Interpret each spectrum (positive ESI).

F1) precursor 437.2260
- 437.2255 ... 999 precursor
- 337.1373 ... 599 C12H27NaO7P+
- 237.0489 ... 159 C6H15NaO6P+
- 146.9812 ... 130 C2H5NaO4P+
- 157.0829 ... 120 C6H14NaO3+
- 338.1407 ... 78
- 219.0384 ... 72 C6H13NaO5P+
- 321.1424 ... 55 C12H27NaO6P+
- 221.0541 ... 54 C6H15NaO5P+
- 203.0435 ... 33 C6H13NaO4P+
-> C18H39NaO8P+; most likely C18H39O8P as [M+Na]+. No structure assigned. Class: Organic phosphoric acids and derivatives. tR 504 s.
Chance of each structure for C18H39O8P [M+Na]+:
36% bis(2-butoxyethyl) 2-(4-hydroxybutoxy)ethyl phosphate, CCCCOCCOP(=O)(OCCOCCCC)OCCOCCCCO
25% bis(2-butoxyethyl) 2-(3-hydroxybutoxy)ethyl phosphate, CCCCOCCOP(=O)(OCCOCCCC)OCCOCCC(C)O
4% bis(2-butoxyethyl) 2-(2-hydroxybutoxy)ethyl phosphate, CCCCOCCOP(=O)(OCCOCCCC)OCCOCC(O)CC (in silico)
35% other

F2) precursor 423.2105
- 423.2080 ... 999 precursor
- 323.1217 ... 659 C11H25NaO7P+
- 223.0332 ... 200 C5H13NaO6P+
- 146.9811 ... 161 C2H5NaO4P+
- 143.0673 ... 117 C5H12NaO3+
- 321.1421 ... 51 C12H27NaO6P+
- 203.0435 ... 38 C6H13NaO4P+
- 324.1248 ... 37
- 205.0227 ... 30 C5H11NaO5P+
- 335.1576 ... 27
-> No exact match. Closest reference: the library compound, CCCCOCCOP(=O)(OCCOCCCC)OCCOCCC(C)O ([M+Na]+ 437.2275), shifted by -14.0157 (-CH2). So [M+Na]+ of C17H37O8P. Suggests one CH2 fewer (demethylated form or lower homolog). Treat the relationship as a lead only. tR 506 s.

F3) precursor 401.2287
- 103.0747 ... 999 C5H11O2+
- 115.0860 ... 361
- 295.1894 ... 223 C17H27O4+
- 201.1113 ... 135 C10H17O4+
- 199.0721 ... 116 C6H16O5P+
- 383.3253 ... 109
- 59.0487 ... 100 C3H7O+
- 147.0645 ... 84 C6H11O4+
- 384.3090 ... 83
- 129.0540 ... 77 C6H9O3+
-> C17H38O8P+; most likely C17H37O8P as [M+H]+. No structure assigned. Class: Organic phosphoric acids and derivatives. Another ion of the same compound would help confirm this. tR 506 s.

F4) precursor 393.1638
- 293.0750 ... 999 C9H19NaO7P+
- 393.1633 ... 631 precursor
- 192.9865 ... 434 C3H7NaO6P+
- 146.9812 ... 392 C2H5NaO4P+
- 174.9760 ... 148 C3H5NaO5P+
- 203.0436 ... 117 C6H13NaO4P+
- 294.0784 ... 95
-> C15H31NaO8P+; most likely C15H31O8P as [M+Na]+. No structure assigned. Class: Organic phosphoric acids and derivatives. tR 512 s.
Chance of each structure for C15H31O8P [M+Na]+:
20% 2-[bis(2-butoxyethoxy)phosphoryloxy]ethyl formate, CCCCOCCOP(=O)(OCCOC=O)OCCOCCCC
10% CCCCOCCOP(=O)(OCCOCCCC)OCC(=O)OC (in silico)
70% other

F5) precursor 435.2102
- 435.2101 ... 999 precursor
- 335.1219 ... 839 C12H25NaO7P+
- 235.0335 ... 279 C6H13NaO6P+
- 321.1429 ... 231 C12H27NaO6P+
- 155.0674 ... 201 C6H12NaO3+
- 146.9813 ... 180 C2H5NaO4P+
- 221.0542 ... 128 C6H15NaO5P+
- 336.1254 ... 98
- 217.0230 ... 85 C6H11NaO5P+
- 203.0437 ... 59 C6H13NaO4P+
-> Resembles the [M+Na]+ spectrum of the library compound (CCCCOCCOP(=O)(OCCOCCCC)OCCOCCC(C)O, m/z 437.2275); the precursor differs by -H2. Likely C18H37O8P, observed as [M+Na]+. Suggests two fewer hydrogens (one more ring or double bond). tR 517 s.

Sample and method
Source given for the study: environmental samples
MS platform: Q Exactive
This injection: material: deep seawater dissolved organic matter; setting: GOSHIP cruise, Pacific, deep water (>500 m)
Dataset: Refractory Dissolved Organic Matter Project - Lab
Tags: dissolved organic matter
Repository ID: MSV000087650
